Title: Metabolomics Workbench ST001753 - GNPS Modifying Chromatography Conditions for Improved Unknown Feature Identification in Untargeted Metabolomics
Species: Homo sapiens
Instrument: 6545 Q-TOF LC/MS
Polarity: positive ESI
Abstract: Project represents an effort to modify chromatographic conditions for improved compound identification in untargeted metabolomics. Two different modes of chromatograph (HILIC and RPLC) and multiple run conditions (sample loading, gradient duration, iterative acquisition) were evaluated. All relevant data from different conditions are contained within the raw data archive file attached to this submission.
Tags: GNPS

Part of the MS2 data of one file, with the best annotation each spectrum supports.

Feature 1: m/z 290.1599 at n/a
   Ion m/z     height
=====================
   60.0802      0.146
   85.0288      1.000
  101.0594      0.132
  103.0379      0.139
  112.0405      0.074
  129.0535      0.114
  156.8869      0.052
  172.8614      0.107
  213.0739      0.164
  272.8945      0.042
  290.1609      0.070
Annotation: CAR 6:1;O2, C13H23NO6, [M+H]+; acylcarnitine by its class-specific fragments.
Fragment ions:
- 60.0802 C3H10N+
- 85.0288 C4H5O2+
- 101.0594 C5H9O2+
- 103.0379 C4H7O3+
- 129.0535 C6H9O3+
- 213.0739 C10H13O5+
- 290.1609 C13H24NO6+ (precursor)

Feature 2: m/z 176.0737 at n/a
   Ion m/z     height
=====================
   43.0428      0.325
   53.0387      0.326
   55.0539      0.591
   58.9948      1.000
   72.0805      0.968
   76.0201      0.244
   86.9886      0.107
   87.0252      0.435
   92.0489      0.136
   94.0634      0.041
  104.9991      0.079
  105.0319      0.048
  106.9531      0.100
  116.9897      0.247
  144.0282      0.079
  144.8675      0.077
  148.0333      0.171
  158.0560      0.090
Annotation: C7H14NO2S+; most likely C7H13NO2S as [M+H]+. No structure assigned.
Fragment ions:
- 53.0387 C4H5+
- 55.0539 C4H7+
- 58.9948 C2H3S+
- 72.0805 C4H10N+
- 87.0252 C4H7S+
- 92.0489 C6H6N+
Ranked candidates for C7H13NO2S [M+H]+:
- 2-propan-2-yl-1,3-thiazolidine-4-carboxylic acid, CC(C)C1NC(C(=O)O)CS1 0.30
- 5,6-dimethylthiomorpholine-3-carboxylic acid, CC1NC(C(=O)O)CSC1C 0.10
- CC1(C)CNC(C(=O)O)CS1 (in silico) 0.06
- 2-propyl-1,3-thiazolidine-4-carboxylic acid, CCCC1NC(C(=O)O)CS1 0.03
- not listed 0.51

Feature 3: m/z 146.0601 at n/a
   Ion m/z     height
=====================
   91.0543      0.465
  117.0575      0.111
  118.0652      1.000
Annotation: The ion is C9H8NO+.
Fragment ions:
- 91.0543 C7H7+
- 117.0575 C8H7N+•
- 118.0652 C8H8N+

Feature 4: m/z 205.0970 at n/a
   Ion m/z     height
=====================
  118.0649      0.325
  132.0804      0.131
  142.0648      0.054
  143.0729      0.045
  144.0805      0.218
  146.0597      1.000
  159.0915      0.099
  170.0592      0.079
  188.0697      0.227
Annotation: Neutral formula C11H12N2O2 ([M+H]+); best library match Tryptophan, SMILES NC(Cc1c[nH]c2ccccc12)C(=O)O.
Fragment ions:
- 118.0649 C8H8N+
- 132.0804 C9H10N+
- 142.0648 C10H8N+
- 144.0805 C10H10N+
- 146.0597 C9H8NO+
- 159.0915 C10H11N2+ tryptophan immonium
- 170.0592 C11H8NO+
- 188.0697 C11H10NO2+

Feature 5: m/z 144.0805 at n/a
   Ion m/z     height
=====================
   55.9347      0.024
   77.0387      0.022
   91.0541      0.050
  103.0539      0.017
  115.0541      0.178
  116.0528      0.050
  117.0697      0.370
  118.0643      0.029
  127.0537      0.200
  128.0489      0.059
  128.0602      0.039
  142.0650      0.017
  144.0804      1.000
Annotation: The ion is C10H10N+. Possibly an in-source product of 4.
Fragment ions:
- 77.0387 C6H5+
- 91.0541 C7H7+
- 103.0539 C8H7+
- 115.0541 C9H7+
- 117.0697 C9H9+
- 118.0643 C8H8N+
- 127.0537 C10H7+
- 128.0489 C9H6N+
- 144.0804 C10H10N+ (precursor)

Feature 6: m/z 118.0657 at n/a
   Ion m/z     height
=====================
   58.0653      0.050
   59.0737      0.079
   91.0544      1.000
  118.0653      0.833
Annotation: The ion is C8H8N+.
Fragment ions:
- 91.0544 C7H7+
- 118.0653 C8H8N+ (precursor)

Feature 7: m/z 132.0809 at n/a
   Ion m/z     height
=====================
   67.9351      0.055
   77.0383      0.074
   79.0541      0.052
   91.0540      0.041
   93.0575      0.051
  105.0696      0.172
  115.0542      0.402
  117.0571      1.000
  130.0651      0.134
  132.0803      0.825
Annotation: The ion is C9H10N+.
Fragment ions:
- 77.0383 C6H5+
- 79.0541 C6H7+
- 91.0540 C7H7+
- 105.0696 C8H9+
- 115.0542 C9H7+
- 117.0571 C8H7N+•
- 132.0803 C9H10N+ (precursor)

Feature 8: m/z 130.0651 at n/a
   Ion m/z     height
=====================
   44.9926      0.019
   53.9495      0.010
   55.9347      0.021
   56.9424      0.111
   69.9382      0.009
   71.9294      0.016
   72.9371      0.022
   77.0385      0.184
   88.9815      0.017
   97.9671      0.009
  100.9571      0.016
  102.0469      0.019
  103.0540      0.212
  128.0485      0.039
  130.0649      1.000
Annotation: The ion is C9H8N+.
Fragment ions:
- 77.0385 C6H5+
- 103.0540 C8H7+
- 130.0649 C9H8N+ (precursor)

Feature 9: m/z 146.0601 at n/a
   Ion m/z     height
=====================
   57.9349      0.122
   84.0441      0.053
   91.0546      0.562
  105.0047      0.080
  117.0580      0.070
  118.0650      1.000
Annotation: The ion is C9H8NO+.
Fragment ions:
- 91.0546 C7H7+
- 118.0650 C8H8N+

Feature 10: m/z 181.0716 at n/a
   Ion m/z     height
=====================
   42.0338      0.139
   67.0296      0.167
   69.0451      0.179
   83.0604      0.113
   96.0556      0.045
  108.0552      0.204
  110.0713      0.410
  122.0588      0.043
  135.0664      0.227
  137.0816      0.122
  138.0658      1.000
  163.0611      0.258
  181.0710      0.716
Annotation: C7H8N4O2, seen as [M+H]+. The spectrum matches Theobromine, Cn1cnc2c1c(=O)[nH]c(=O)n2C (MSI level 2).
Fragment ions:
- 67.0296 C3H3N2+
- 69.0451 C3H5N2+
- 83.0604 C4H7N2+
- 108.0552 C5H6N3+
- 110.0713 C5H8N3+
- 135.0664 C6H7N4+
- 137.0816 C6H9N4+
- 138.0658 C6H8N3O+
- 163.0611 C7H7N4O+
- 181.0710 C7H9N4O2+ (precursor)

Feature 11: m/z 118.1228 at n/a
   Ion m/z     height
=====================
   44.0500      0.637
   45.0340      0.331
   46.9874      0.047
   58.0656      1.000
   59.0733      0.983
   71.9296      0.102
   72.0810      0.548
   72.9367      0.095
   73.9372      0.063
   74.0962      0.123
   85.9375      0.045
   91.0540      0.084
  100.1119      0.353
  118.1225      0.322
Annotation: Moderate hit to N,N-Diethylethanolamine, CCN(CC)CCO; C6H15NO as [M+H]+. The formula is firmer than the structure.
Fragment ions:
- 44.0500 C2H6N+
- 45.0340 C2H5O+
- 58.0656 C3H8N+
- 72.0810 C4H10N+
- 74.0962 C4H12N+
- 100.1119 C6H14N+
- 118.1225 C6H16NO+ (precursor)

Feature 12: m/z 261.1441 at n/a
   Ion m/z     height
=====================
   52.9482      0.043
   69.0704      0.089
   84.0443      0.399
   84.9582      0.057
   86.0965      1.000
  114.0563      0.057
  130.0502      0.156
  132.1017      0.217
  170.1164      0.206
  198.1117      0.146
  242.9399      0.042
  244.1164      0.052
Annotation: Level 3: C11H20N2O5 | [M+H]+ | gamma-Glutamylleucine or isomer | CC(C)CC(NC(=O)CCC(N)C(=O)O)C(=O)O.
Fragment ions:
- 84.0443 C4H6NO+
- 86.0965 C5H12N+
- 130.0502 C5H8NO3+
- 132.1017 C6H14NO2+
- 170.1164 C9H16NO2+
- 198.1117 C10H16NO3+
- 244.1164 C11H18NO5+

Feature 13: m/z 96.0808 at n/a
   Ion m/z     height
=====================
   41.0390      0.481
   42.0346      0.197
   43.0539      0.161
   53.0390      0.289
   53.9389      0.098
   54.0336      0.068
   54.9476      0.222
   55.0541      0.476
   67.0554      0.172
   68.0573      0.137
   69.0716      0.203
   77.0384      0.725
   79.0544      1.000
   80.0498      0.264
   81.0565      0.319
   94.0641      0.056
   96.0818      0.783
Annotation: The ion is C6H10N+.
Fragment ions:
- 41.0390 C3H5+
- 42.0346 C2H4N+
- 43.0539 C3H7+
- 53.0390 C4H5+
- 54.0336 C3H4N+
- 55.0541 C4H7+
- 79.0544 C6H7+
- 80.0498 C5H6N+

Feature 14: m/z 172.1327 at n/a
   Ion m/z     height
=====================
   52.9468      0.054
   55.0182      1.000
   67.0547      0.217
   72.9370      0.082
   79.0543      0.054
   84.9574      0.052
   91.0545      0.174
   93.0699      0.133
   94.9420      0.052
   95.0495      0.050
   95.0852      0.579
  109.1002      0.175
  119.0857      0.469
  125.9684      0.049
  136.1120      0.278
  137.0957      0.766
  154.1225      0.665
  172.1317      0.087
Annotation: [M+H]+ of gabapentin (C9H17NO2); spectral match. NCC1(CC(=O)O)CCCCC1.
Fragment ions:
- 55.0182 C3H3O+
- 67.0547 C5H7+
- 79.0543 C6H7+
- 91.0545 C7H7+
- 93.0699 C7H9+
- 95.0495 C6H7O+
- 95.0852 C7H11+
- 109.1002 C8H13+
- 119.0857 C9H11+
- 136.1120 C9H14N+
- 137.0957 C9H13O+
- 154.1225 C9H16NO+
- 172.1317 C9H18NO2+ (precursor)

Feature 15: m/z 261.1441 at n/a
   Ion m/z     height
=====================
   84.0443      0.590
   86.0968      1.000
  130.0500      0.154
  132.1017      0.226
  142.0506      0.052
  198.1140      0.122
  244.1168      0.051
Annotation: C11H20N2O5, seen as [M+H]+. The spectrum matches gamma-Glutamylleucine, CC(C)CC(NC(=O)CCC(N)C(=O)O)C(=O)O (MSI level 2). A positional isomer or stereoisomer could give the same spectrum.
Fragment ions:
- 84.0443 C4H6NO+
- 86.0968 C5H12N+
- 130.0500 C5H8NO3+
- 132.1017 C6H14NO2+
- 244.1168 C11H18NO5+

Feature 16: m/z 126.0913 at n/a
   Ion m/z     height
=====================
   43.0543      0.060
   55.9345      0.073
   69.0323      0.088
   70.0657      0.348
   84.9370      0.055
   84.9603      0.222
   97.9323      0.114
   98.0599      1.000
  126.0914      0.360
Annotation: The ion is C7H12NO+.
Fragment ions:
- 43.0543 C3H7+
- 69.0323 C4H5O+
- 70.0657 C4H8N+
- 98.0599 C5H8NO+
- 126.0914 C7H12NO+ (precursor)
Ranked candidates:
- 1-(3-hydroxypropyl)pyrrolidin-2-one, O=C1CCCN1CCCO as [M+H-H2O]+ 0.34
- 1-prop-2-enylpyrrolidin-2-one, C=CCN1CCCC1=O as [M+H]+ 0.03
- not listed 0.63

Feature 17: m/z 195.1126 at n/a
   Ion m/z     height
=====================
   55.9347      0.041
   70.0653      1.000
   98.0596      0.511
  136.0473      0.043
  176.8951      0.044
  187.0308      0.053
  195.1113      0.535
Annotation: The ion is C10H15N2O2+.
Fragment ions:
- 70.0653 C4H8N+
- 98.0596 C5H8NO+
- 195.1113 C10H15N2O2+ (precursor)

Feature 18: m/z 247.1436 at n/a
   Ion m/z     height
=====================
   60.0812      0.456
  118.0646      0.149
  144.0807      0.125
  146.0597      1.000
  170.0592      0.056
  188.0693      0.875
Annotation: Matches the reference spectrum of Hypaphorine. Formula C14H18N2O2, ion [M+H]+, structure C[N+](C)(C)C(Cc1c[nH]c2ccccc12)C(=O)[O-].
Fragment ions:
- 60.0812 C3H10N+ protonated trimethylamine
- 118.0646 C8H8N+
- 144.0807 C10H10N+
- 146.0597 C9H8NO+
- 170.0592 C11H8NO+
- 188.0693 C11H10NO2+

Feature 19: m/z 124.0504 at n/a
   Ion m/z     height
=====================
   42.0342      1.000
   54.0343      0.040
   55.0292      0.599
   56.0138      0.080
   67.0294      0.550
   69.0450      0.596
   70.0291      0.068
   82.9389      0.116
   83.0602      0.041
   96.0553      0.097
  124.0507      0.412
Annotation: The ion is C5H6N3O+.
Fragment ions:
- 42.0342 C2H4N+
- 54.0343 C3H4N+
- 55.0292 C2H3N2+
- 56.0138 C2H2NO+
- 67.0294 C3H3N2+
- 69.0450 C3H5N2+
- 70.0291 C3H4NO+
- 96.0553 C4H6N3+
- 124.0507 C5H6N3O+ (precursor)

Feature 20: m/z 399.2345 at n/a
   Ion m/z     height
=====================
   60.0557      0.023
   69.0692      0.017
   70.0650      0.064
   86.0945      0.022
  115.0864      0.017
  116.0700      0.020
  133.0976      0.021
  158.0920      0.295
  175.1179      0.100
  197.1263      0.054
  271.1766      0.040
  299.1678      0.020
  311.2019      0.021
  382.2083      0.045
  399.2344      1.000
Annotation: C17H31N6O5+; most likely C17H30N6O5 as [M+H]+. No structure assigned. Likely class: Polypeptides.
Fragment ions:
- 69.0692 C5H9+
- 70.0650 C4H8N+
- 115.0864 C5H11N2O+
- 116.0700 C5H10NO2+
- 133.0976 C5H13N2O2+
- 158.0920 C6H12N3O2+
- 175.1179 C6H15N4O2+
- 197.1263 C8H15N5O+•
- 271.1766 C12H23N4O3+
- 311.2019 C10H27N6O5+
- 382.2083 C17H28N5O5+
- 399.2344 C17H31N6O5+ (precursor)
Ranked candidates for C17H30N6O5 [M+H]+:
- CC(C)CC(NC(=O)C1CCC(=O)N1)C(=O)NC(CCCN=C(N)N)C(=O)O 0.45
- Pyroglutamylisoleucylarginine, CCC(C)C(NC(=O)C1CCC(=O)N1)C(=O)NC(CCCN=C(N)N)C(=O)O 0.12
- not listed 0.43

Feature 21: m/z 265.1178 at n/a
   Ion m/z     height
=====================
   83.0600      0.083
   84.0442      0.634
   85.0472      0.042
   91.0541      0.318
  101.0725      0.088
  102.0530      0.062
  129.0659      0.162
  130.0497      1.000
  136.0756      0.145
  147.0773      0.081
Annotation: Phenylacetylglutamine, C13H16N2O4, [M+H]+, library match (level 2). SMILES NC(=O)CCC(NC(=O)Cc1ccccc1)C(=O)O Regioisomers cannot be ruled out by MS2.
Fragment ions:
- 83.0600 C4H7N2+
- 84.0442 C4H6NO+
- 91.0541 C7H7+ benzyl/tropylium
- 129.0659 C5H9N2O2+
- 130.0497 C5H8NO3+
- 136.0756 C8H10NO+

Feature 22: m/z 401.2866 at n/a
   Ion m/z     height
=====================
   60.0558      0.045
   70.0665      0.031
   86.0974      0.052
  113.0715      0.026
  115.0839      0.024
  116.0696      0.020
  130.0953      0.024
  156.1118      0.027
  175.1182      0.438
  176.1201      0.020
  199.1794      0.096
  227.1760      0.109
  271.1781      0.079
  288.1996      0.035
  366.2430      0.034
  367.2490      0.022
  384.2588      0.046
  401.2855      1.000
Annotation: isoleucylleucylarginine, CCC(C)C(N)C(=O)NC(CC(C)C)C(=O)NC(CCCN=C(N)N)C(=O)O or a close isomer (C18H36N6O4, [M+H]+).
Fragment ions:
- 113.0715 C5H9N2O+
- 116.0696 C5H10NO2+
- 175.1182 C6H15N4O2+
- 199.1794 C11H23N2O+
- 227.1760 C12H23N2O2+
- 384.2588 C18H34N5O4+
- 401.2855 C18H37N6O4+ (precursor)
Ranked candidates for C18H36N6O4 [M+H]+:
- leucylleucylarginine, CC(C)CC(N)C(=O)NC(CC(C)C)C(=O)NC(CCCN=C(N)N)C(=O)O 0.30
- isoleucylleucylarginine, CCC(C)C(N)C(=O)NC(CC(C)C)C(=O)NC(CCCN=C(N)N)C(=O)O 0.04
- leucylisoleucylarginine, CCC(C)C(NC(=O)C(N)CC(C)C)C(=O)NC(CCCN=C(N)N)C(=O)O 0.03
- not listed 0.63

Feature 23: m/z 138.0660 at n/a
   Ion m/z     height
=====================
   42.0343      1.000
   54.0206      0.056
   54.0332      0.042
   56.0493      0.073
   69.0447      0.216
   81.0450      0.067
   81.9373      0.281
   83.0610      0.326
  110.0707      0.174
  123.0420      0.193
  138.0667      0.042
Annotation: C6H8N3O+; most likely C6H7N3O as [M+H]+. No structure assigned.
Fragment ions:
- 42.0343 C2H4N+
- 54.0332 C3H4N+
- 56.0493 C3H6N+
- 69.0447 C3H5N2+
- 81.0450 C4H5N2+
- 83.0610 C4H7N2+
- 110.0707 C5H8N3+
- 123.0420 C5H5N3O+•
- 138.0667 C6H8N3O+ (precursor)

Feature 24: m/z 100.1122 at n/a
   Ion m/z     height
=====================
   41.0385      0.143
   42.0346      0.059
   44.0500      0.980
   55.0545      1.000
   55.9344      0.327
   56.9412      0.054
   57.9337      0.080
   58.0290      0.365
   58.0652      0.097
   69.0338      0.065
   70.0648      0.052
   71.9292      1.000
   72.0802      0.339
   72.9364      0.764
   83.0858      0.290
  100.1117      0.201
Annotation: C6H14N+; most likely C6H13N as [M+H]+. No structure assigned.
Fragment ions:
- 41.0385 C3H5+
- 42.0346 C2H4N+
- 44.0500 C2H6N+
- 55.0545 C4H7+
- 58.0652 C3H8N+
- 70.0648 C4H8N+
- 72.0802 C4H10N+
- 83.0858 C6H11+
- 100.1117 C6H14N+ (precursor)
Ranked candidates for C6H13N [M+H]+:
- CC1CCCCN1 0.23
- 4-Methylpiperidine, CC1CCNCC1 0.06
- Hexamethyleneimine, C1CCCNCC1 0.05
- Cyclohexylamine, NC1CCCCC1 0.05
- not listed 0.61

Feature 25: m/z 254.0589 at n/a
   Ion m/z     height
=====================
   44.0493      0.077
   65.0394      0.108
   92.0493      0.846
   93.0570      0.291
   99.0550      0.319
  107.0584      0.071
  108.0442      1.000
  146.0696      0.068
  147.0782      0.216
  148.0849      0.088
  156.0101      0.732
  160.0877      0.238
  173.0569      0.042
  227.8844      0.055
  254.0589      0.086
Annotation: C10H12N3O3S+; most likely C10H11N3O3S as [M+H]+. No structure assigned.
Fragment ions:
- 44.0493 C2H6N+
- 65.0394 C5H5+
- 92.0493 C6H6N+
- 93.0570 C6H7N+•
- 99.0550 C4H7N2O+
- 108.0442 C6H6NO+
- 147.0782 C8H9N3+•
- 156.0101 C6H6NO2S+
- 254.0589 C10H12N3O3S+ (precursor)

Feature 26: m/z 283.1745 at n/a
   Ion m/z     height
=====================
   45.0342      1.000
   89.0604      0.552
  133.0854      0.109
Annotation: Hexaethylene glycol, OCCOCCOCCOCCOCCOCCO; C12H26O7, [M+H]+. No standard was run.
Fragment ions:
- 45.0342 C2H5O+
- 89.0604 C4H9O2+
- 133.0854 C6H13O3+
Ranked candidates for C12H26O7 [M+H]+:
- Hexaethylene glycol, OCCOCCOCCOCCOCCOCCO 0.95
- not listed 0.05

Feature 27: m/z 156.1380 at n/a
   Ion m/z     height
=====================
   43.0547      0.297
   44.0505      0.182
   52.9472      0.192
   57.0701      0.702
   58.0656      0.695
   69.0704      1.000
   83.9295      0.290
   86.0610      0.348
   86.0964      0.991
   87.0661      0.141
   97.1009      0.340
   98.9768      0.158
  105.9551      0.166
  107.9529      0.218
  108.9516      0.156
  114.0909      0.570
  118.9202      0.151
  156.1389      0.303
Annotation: C9H18NO+; most likely C9H17NO as [M+H]+. No structure assigned.
Fragment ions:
- 43.0547 C3H7+
- 57.0701 C4H9+
- 58.0656 C3H8N+
- 69.0704 C5H9+
- 86.0964 C5H12N+
- 97.1009 C7H13+
- 114.0909 C6H12NO+
- 156.1389 C9H18NO+ (precursor)

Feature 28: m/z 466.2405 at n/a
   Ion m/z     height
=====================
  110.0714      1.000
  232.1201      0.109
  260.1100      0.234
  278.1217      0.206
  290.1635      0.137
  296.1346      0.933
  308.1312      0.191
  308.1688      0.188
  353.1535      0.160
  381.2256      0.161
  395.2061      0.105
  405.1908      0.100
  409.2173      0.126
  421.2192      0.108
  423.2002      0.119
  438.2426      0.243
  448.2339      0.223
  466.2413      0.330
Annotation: C20H32N7O6+; most likely C20H31N7O6 as [M+H]+. No structure assigned.
Fragment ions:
- 110.0714 C5H8N3+
- 260.1100 C7H14N7O4+
- 296.1346 C12H18N5O4+
- 308.1312 C8H18N7O6+
- 409.2173 C18H29N6O5+
- 421.2192 C19H29N6O5+
- 423.2002 C18H27N6O6+
- 438.2426 C19H32N7O5+
- 466.2413 C20H32N7O6+ (precursor)

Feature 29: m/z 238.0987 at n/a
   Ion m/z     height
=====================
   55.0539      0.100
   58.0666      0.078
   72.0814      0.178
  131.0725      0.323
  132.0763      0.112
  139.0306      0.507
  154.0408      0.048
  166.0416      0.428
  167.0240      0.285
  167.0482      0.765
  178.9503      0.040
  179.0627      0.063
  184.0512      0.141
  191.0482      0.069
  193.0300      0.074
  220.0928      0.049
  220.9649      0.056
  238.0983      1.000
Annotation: The ion is C13H17ClNO+.
Fragment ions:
- 55.0539 C4H7+
- 72.0814 C4H10N+
- 131.0725 C9H9N+•
- 139.0306 C8H8Cl+
- 154.0408 C8H9ClN+
- 166.0416 C9H9ClN+
- 167.0482 C9H10ClN+•
- 179.0627 C11H12Cl+
- 184.0512 C9H11ClNO+
- 238.0983 C13H17ClNO+ (precursor)
